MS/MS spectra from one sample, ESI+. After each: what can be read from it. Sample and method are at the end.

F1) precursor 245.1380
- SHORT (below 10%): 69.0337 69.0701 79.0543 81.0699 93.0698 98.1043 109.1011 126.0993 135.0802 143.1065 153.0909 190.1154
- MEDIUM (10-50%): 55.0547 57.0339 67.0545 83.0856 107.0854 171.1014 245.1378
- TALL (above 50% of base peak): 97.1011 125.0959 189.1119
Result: The ion is C12H21O5+. (p = 1.00). tR 3.0 min.
Annotated peaks: 55.0547 = C4H7+ | 57.0339 = C3H5O+ | 67.0545 = C5H7+ | 69.0337 = C4H5O+ | 69.0701 = C5H9+ | 79.0543 = C6H7+ | 81.0699 = C6H9+ | 83.0856 = C6H11+ | 93.0698 = C7H9+ | 97.1011 = C7H13+ | 107.0854 = C8H11+ | 125.0959 = C8H13O+ | 135.0802 = C9H11O+ | 143.1065 = C8H15O2+ | 153.0909 = C9H13O2+ loss of C3H8O3 | 171.1014 = C9H15O3+ loss of C3H6O2 | 189.1119 = C9H17O4+ loss of C3H4O | 245.1378 = C12H21O5+ (precursor)

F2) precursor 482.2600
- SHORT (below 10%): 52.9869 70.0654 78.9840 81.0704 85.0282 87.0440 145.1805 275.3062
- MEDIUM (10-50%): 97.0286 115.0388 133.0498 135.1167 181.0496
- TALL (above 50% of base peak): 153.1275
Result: C21H40NO11+; most likely C21H36O11 as [M+NH4]+. No structure assigned. (p = 0.96). tR 3.0 min.
Structure candidates for C21H36O11 [M+NH4]+, most likely first: C=CC1(C)CCC(C(C)(C)OC2OC(COC3OCC(O)(CO)C3O)C(O)C(O)C2O)O1, p=0.13 | CC1(C)C2CCC(O)(COC3OC(COC4OCC(O)(CO)C4O)C(O)C(O)C3O)C1C2, p=0.04 | CC1(C)OC2(C)CCC1CC2OC1OC(COC2OCC(O)(CO)C2O)C(O)C(O)C1O, p=0.04 | Linalool oxide D 3-[apiosyl-(1->6)-glucoside], C=CC1(C)CCC(OC2OC(COC3OCC(O)(CO)C3O)C(O)C(O)C2O)C(C)(C)O1, p=0.04 | other, p=0.75
Annotated peaks: 81.0704 = C6H9+ | 85.0282 = C4H5O2+ | 87.0440 = C4H7O2+ | 97.0286 = C5H5O2+ | 115.0388 = C5H7O3+ | 133.0498 = C5H9O4+ | 135.1167 = C10H15+ | 153.1275 = C10H17O+ | 181.0496 = C9H9O4+

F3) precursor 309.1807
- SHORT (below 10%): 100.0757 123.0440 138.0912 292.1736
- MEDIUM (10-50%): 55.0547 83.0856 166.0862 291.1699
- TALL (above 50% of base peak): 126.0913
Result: Ion formula probably C16H25N2O4+. This ion alone may not settle the call. (p = 0.63). tR 3.1 min.
Annotated peaks: 55.0547 = C4H7+ | 83.0856 = C6H11+ | 123.0440 = C7H7O2+ | 126.0913 = C7H12NO+ | 166.0862 = C9H12NO2+ | 291.1699 = C16H23N2O3+ loss of H2O

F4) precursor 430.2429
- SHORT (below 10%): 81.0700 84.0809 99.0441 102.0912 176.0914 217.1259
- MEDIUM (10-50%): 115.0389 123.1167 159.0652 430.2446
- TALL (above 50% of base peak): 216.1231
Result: The ion is C21H36NO8+. Class: Carboxylic acids and derivatives. (p = 0.99). tR 3.1 min.
Annotated peaks: 81.0700 = C6H9+ | 84.0809 = C5H10N+ | 99.0441 = C5H7O2+ | 102.0912 = C5H12NO+ | 115.0389 = C5H7O3+ | 123.1167 = C9H15+ | 159.0652 = C7H11O4+ | 216.1231 = C10H18NO4+ | 430.2446 = C21H36NO8+ (precursor)

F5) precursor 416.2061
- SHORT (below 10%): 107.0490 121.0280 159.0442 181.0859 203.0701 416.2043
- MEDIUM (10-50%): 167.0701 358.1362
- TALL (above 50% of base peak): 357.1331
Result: Ion formula probably C23H30NO6+. (p = 0.59). tR 3.1 min.
Annotated peaks: 107.0490 = C7H7O+ | 167.0701 = C9H11O3+ | 181.0859 = C10H13O3+ | 203.0701 = C12H11O3+ | 357.1331 = C20H21O6+ loss of C3H9N | 416.2043 = C23H30NO6+ (precursor)

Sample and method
Organism: Homo sapiens
Acquired on: Q Exactive
Treatment: sleep restriction/sleep loss
Material: stool
Method: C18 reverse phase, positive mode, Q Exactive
Extract: ethanol-water (9:1)
Time: visit 2
Title: ONR Primary - Stool
Tags: metabolomics, GNPS, Humans, Sleep
Repository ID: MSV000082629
